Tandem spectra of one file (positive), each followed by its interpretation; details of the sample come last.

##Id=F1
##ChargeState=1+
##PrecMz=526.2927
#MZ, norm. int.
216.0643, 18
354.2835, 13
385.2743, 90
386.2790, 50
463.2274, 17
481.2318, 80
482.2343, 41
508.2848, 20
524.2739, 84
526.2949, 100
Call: LPE 22:6, C27H44NO7P, [M+H]+; lysophosphatidylethanolamine by its class-specific fragments. It comes off at 252 s.

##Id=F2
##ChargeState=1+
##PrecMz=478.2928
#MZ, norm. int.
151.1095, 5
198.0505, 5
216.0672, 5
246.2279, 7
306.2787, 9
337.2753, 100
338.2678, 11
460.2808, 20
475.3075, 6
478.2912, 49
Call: LPE 18:2, C23H44NO7P, [M+H]+; lysophosphatidylethanolamine by its class-specific fragments. Double-bond position and branching are not determined. It comes off at 253 s.

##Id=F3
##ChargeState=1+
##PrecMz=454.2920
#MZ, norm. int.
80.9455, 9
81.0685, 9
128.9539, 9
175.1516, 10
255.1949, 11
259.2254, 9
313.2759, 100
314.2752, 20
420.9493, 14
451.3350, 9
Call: Fragments are those of a lysophosphatidylethanolamine. Mass fits LPE 16:0, C21H44NO7P, as [M+H]+. The spectrum gives chain length, not branching or attachment site. It comes off at 255 s.

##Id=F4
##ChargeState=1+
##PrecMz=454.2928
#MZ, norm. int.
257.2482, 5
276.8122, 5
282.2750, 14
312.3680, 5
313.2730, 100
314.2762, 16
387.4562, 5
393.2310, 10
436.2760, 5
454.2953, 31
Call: LPE 16:0, C21H44NO7P, [M+H]+; lysophosphatidylethanolamine by its class-specific fragments. Branching and the place of the chain on the backbone are not determined. It comes off at 259 s.

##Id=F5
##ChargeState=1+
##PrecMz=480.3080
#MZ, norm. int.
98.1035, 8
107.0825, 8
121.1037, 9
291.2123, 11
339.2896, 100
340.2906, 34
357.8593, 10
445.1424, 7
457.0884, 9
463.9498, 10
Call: lysophosphatidylethanolamine; LPE 18:1; C23H46NO7P; [M+H]+. It comes off at 261 s.

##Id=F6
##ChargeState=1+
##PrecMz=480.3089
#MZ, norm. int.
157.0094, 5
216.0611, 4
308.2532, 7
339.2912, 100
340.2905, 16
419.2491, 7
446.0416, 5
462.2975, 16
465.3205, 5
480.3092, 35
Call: Peaks explained: 462.2975 C23H45NO6P+, 339.2912 C21H39O3+. Fragments are those of a lysophosphatidylethanolamine. Mass fits LPE 18:1, C23H46NO7P, as [M+H]+. The chain is known only by its carbons and double bonds. It comes off at 263 s.

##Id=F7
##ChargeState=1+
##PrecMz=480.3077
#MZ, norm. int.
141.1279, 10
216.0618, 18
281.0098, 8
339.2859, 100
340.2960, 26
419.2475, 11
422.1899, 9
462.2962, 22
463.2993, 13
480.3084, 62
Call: Level 3: LPE 18:1 | C23H46NO7P | [M+H]+. It comes off at 265 s.

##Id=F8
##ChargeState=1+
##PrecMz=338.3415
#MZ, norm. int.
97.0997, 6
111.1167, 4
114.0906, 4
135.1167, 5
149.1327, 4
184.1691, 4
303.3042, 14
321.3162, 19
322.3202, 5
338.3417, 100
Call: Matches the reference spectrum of FA 22:1 amide: C22H43NO, ion [M+H]+. It comes off at 354 s.

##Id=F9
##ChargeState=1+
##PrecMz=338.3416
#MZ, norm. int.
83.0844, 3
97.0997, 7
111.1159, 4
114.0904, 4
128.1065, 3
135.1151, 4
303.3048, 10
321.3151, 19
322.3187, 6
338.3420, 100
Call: Losses: H3N (ammonia) to 321.3151. C22H43NO, seen as [M+H]+: FA 22:1 amide. It comes off at 355 s.

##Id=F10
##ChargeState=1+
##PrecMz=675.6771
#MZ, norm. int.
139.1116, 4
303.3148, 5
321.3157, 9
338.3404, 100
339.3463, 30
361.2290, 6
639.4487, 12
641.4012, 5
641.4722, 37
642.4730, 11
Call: Fragments: 338.3404 C22H44NO+, 321.3157 C22H41O+, 139.1116 C9H15O+. The ion is C44H87N2O2+. Confidence 0.99. It comes off at 356 s.

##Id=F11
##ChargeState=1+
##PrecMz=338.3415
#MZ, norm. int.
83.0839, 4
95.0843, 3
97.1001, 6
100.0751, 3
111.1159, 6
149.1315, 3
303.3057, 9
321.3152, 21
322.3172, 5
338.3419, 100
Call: Neutral losses: H3N (ammonia) to 321.3152. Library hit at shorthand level: FA 22:1 amide | C22H43NO | [M+H]+. The chain is known only by its carbons and double bonds. It comes off at 356 s.

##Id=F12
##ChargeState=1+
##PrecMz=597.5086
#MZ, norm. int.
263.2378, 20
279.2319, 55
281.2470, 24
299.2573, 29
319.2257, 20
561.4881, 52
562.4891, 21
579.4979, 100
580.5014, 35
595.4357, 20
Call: Assigned ions: 579.4979 C36H67O5+, 561.4881 C36H65O4+, 299.2573 C18H35O3+, 279.2319 C18H31O2+. Ion C36H69O6+, likely [M+H]+ of C36H68O6; structure open. Confidence 0.88. It comes off at 362 s.

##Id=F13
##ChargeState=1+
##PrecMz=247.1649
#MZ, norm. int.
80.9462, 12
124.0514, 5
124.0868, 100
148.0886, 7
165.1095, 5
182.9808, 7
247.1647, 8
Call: The ion is C12H19N6+. Confidence 0.92. It comes off at 371 s.

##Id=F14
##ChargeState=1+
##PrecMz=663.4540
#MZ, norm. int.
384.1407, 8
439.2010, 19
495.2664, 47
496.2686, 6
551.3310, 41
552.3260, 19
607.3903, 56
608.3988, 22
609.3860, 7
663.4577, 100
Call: Losses: C4H8 (butene) to 607.3903. Level 3: C42H63O4P | [M+H]+ | Tris(2,4-di-tert-butylphenyl)phosphate or isomer | CC(C)(C)c1ccc(OP(=O)(Oc2ccc(C(C)(C)C)cc2C(C)(C)C)Oc2ccc(C(C)(C)C)cc2C(C)(C)C)c(C(C)(C)C)c1. It comes off at 382 s.

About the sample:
Source: Homo sapiens
Mass spectrometer: maXis
Preparation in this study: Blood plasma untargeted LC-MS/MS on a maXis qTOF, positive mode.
Clinical group: after antibiotics
Material: blood plasma
Time: 480 min after dosing
Method: LC-MS/MS positive mode maXis
Treatment: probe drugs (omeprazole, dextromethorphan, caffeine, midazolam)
Project: INN - Drug Metabolism Blood
Accession: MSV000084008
